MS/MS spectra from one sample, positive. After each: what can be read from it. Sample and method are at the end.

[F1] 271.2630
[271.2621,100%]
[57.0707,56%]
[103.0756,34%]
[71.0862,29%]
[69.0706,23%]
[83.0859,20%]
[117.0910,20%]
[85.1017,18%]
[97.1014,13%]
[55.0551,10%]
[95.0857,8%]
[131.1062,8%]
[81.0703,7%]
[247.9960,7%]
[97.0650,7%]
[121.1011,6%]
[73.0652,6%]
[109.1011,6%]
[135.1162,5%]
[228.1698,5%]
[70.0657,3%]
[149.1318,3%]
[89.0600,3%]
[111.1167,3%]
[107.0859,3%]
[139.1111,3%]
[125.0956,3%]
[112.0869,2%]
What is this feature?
C17H35O2+; most likely C17H34O2 as [M+H]+. No structure assigned. Class: Fatty Acyls. tR 402 s.
Ranked candidates for C17H34O2 [M+H]+: Methyl hexadecanoate, CCCCCCCCCCCCCCCC(=O)OC, p=0.38; something else, p=0.62

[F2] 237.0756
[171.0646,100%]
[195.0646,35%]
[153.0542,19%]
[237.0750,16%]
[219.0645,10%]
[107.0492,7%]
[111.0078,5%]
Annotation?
C12H13O5+; most likely C12H12O5 as [M+H]+. No structure assigned. tR 402 s.

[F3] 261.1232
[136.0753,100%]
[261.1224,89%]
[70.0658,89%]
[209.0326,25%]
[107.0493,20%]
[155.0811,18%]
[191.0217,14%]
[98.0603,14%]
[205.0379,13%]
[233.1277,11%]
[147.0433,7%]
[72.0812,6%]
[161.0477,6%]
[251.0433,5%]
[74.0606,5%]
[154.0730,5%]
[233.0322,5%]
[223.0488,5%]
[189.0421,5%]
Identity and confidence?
Diagnostic: 136.0753 tyrosine immonium, 107.0493 hydroxybenzyl, 70.0658 pyrrolinium (proline/pyrrolidine immonium). Tentative: cyclo(tyrosyl-prolyl) (C14H16N2O3, [M+H]+), c1cc(O)ccc1CC1N=C(O)C2CCCN2C1=O, or a close isomer. tR 402 s.

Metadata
Species: Streptomyces coelicolor
Acquired on: Diones UltiMate 3000
Preparation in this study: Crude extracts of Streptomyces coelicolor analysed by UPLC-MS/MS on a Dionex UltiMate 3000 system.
Title: Streptomyces data August 2019
